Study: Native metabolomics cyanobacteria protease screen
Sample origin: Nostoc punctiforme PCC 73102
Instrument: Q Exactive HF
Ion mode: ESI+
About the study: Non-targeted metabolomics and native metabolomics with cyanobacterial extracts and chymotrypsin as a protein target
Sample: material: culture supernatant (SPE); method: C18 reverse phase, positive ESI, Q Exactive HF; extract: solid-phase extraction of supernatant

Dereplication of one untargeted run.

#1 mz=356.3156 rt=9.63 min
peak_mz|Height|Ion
53.0458|6|
57.0705|12|C4H9+
61.9105|5|
74.0970|100|C4H12N+
78.9012|5|
91.0577|11|
205.2380|6|
286.0104|9|
Assignment: The ion is C21H42NO3+.

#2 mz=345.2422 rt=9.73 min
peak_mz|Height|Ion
57.0705|23|C4H9+
81.0704|22|C6H9+
93.0703|23|C7H9+
95.0495|100|C6H7O+
95.0859|24|C7H11+
99.0443|36|C5H7O2+
121.0649|45|C8H9O+
131.0859|21|C10H11+
149.0599|23|C9H9O2+ loss of C13H24O
345.2426|57|precursor
Assignment: The ion is C22H33O3+.

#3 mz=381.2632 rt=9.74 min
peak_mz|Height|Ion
57.0706|50|C4H9+
81.0705|45|C6H9+
95.0496|45|C6H7O+
95.0860|54|C7H11+
99.0445|84|C5H7O2+
109.1016|35|C8H13+
111.0443|100|C6H7O2+
123.0442|71|C7H7O2+
321.2427|56|C20H33O3+ loss of C2H4O2
345.2424|64|C22H33O3+ loss of 2 H2O
Assignment: The ion is C22H37O5+.

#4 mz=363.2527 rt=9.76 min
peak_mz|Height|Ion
57.0706|46|C4H9+
81.0705|28|C6H9+
93.0702|25|C7H9+
95.0497|62|C6H7O+
95.0859|32|C7H11+
99.0445|71|C5H7O2+
111.0444|40|C6H7O2+
121.0650|34|C8H9O+
345.2422|100|C22H33O3+ loss of H2O
363.2521|48|precursor
Assignment: The ion is C22H35O4+.

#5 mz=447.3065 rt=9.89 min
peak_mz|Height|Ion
84.0450|12|C4H6NO+
96.0445|6|C5H6NO+
126.0552|31|C6H8NO2+
138.0550|100|C7H8NO2+
144.0659|19|C6H10NO3+
163.1290|6|
168.0656|19|C8H10NO3+
186.0764|10|C8H12NO4+
226.2169|17|C14H28NO+
244.2268|12|C14H30NO2+
Assignment: Likely formula C22H42N2O7 ([M+H]+, ion C22H43N2O7+).

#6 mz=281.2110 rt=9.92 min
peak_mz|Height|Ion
81.0706|21|C6H9+
91.0575|18|
95.0861|100|C7H11+ loss of C10H18O3
107.0859|41|C8H11+ loss of C9H18O3
113.0965|64|C7H13O+ loss of C10H16O2
121.1014|38|C9H13+ loss of C8H16O3
137.0958|16|C9H13O+ loss of C8H16O2
147.1165|16|C11H15+ loss of C6H14O3
187.1475|21|
266.9994|32|
Assignment: Likely formula C17H28O3 ([M+H]+, ion C17H29O3+).

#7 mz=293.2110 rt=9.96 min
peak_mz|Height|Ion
67.0549|15|C5H7+
85.0653|80|C5H9O+
95.0861|41|C7H11+ loss of C11H18O3
113.0965|33|C7H13O+ loss of C11H16O2
121.1014|17|C9H13+ loss of C9H16O3
149.0961|100|C10H13O+ loss of C8H16O2
189.1284|19|C13H17O+ loss of C5H12O2
207.1382|32|C13H19O2+ loss of C5H10O
275.2008|55|C18H27O2+ loss of H2O
293.2106|59|precursor
Assignment: The ion is C18H29O3+.

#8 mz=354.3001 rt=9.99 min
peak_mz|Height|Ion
57.0705|12|C4H9+
74.0971|100|C4H12N+
91.0579|9|
219.9835|17|
Assignment: The ion is C21H40NO3+.

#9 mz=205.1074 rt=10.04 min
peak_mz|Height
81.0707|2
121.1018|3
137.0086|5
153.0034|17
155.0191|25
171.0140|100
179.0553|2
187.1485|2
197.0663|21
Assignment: No confident match or formula.

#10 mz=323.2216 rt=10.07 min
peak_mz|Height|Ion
67.0549|46|C5H7+
79.0548|15|C6H7+
81.0704|70|C6H9+
93.0703|21|C7H9+
95.0860|100|C7H11+
107.0859|19|C8H11+
109.1015|53|C8H13+
121.1013|17|C9H13+
123.1170|16|C9H15+
135.1170|13|C10H15+ loss of C9H16O4
Assignment: Level 3: related to MG 18:3, with -C2H6 (-30.0470 Da). 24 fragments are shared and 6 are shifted. Ion C19H31O4+, neutral C19H30O4. The scaffold is a hypothesis.

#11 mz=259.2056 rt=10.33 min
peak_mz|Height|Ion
119.0856|20|C9H11+ loss of C9H16O
133.1013|14|C10H13+ loss of C8H14O
163.1117|25|C11H15O+ loss of C7H12
175.1122|16|C12H15O+ loss of C6H12
177.1274|21|C12H17O+ loss of C6H10
189.1272|37|C13H17O+ loss of C5H10
191.1428|13|C13H19O+ loss of C5H8
203.1429|19|C14H19O+ loss of C4H8
217.8876|22|
259.2054|100|precursor
Assignment: The ion is C18H27O+.

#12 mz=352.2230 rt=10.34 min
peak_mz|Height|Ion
86.0969|11|C5H12N+
122.0603|4|
132.1019|5|C6H14NO2+
139.0866|10|C7H11N2O+
193.1336|100|C11H17N2O+ loss of C7H13NO3
219.2195|2|
219.2439|2|
221.1285|53|C12H17N2O2+ loss of C6H13NO2
352.2230|15|precursor
Assignment: Tentative composition C18H30N3O4+. Class: Carboxylic acids and derivatives.

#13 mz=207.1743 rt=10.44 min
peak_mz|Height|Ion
69.0705|36|C5H9+ loss of C9H14O
95.0859|38|C7H11+ loss of C7H12O
107.0858|31|C8H11+ loss of C6H12O
119.0858|80|C9H11+ loss of C5H12O
121.1014|25|C9H13+ loss of C5H10O
133.1013|76|C10H13+ loss of C4H10O
147.1169|45|C11H15+ loss of C3H8O
177.1636|31|C13H21+ loss of CH2O
189.1638|100|C14H21+ loss of H2O
207.1742|73|precursor
Assignment: The ion is C14H23O+.

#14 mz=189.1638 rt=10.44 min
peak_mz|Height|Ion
69.0706|15|C5H9+ loss of C9H12
81.0704|13|C6H9+ loss of C8H12
95.0859|23|C7H11+ loss of C7H10
105.0700|18|C8H9+ loss of C6H12
119.0858|37|C9H11+ loss of C5H10
133.1013|60|C10H13+ loss of C4H8
147.1168|35|C11H15+ loss of C3H6
161.1320|14|C12H17+ loss of C2H4
168.0564|18|
189.1637|100|precursor
Assignment: The ion is C14H21+.

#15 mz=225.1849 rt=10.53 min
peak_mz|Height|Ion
69.0705|51|C5H9+ loss of C9H16O2
81.0705|45|C6H9+ loss of C8H16O2
83.0861|39|C6H11+ loss of C8H14O2
85.0652|43|C5H9O+ loss of C9H16O
95.0861|83|C7H11+ loss of C7H14O2
109.1016|60|C8H13+ loss of C6H12O2
123.1171|100|C9H15+ loss of C5H10O2
149.1327|70|C11H17+ loss of C3H8O2
207.1745|57|C14H23O+ loss of H2O
225.1843|88|precursor
Assignment: The ion is C14H25O2+.

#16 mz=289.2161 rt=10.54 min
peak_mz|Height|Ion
67.0549|57|C5H7+
81.0704|92|C6H9+
93.0703|37|C7H9+ loss of C12H20O2
95.0860|100|C7H11+ loss of C12H18O2
107.0859|37|C8H11+ loss of C11H18O2
109.1015|67|C8H13+ loss of C11H16O2
133.1012|33|C10H13+ loss of C9H16O2
145.1013|34|C11H13+ loss of C8H16O2
243.2109|49|C18H27+ loss of CH2O2
289.2160|73|precursor
Assignment: The ion is C19H29O2+.

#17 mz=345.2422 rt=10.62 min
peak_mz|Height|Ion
67.0549|46|C5H7+
69.0706|36|C5H9+
81.0704|86|C6H9+
93.0704|34|C7H9+
95.0496|66|C6H7O+
95.0860|100|C7H11+
99.0445|69|C5H7O2+
109.1015|70|C8H13+
121.1014|37|C9H13+
345.2431|49|precursor
Assignment: The ion is C22H33O3+.

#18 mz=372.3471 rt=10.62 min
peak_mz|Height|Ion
57.0706|8|C4H9+
73.0473|8|
74.0970|100|C4H12N+
91.0576|18|
98.9714|5|
143.0337|5|
286.0107|11|
Assignment: The ion is C22H46NO3+.

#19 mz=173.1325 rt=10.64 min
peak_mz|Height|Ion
105.0702|3|C8H9+ loss of C5H8
117.0700|2|
119.0856|6|C9H11+ loss of C4H6
128.9507|3|
131.0856|61|C10H11+ loss of C3H6
144.0931|4|
145.1012|17|C11H13+ loss of C2H4
146.9614|3|
158.1089|17|C12H14+•
173.1325|100|precursor
Assignment: The ion is C13H17+.

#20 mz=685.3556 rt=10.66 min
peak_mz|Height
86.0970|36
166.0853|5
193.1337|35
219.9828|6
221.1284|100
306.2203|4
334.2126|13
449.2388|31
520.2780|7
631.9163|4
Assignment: Unknown.
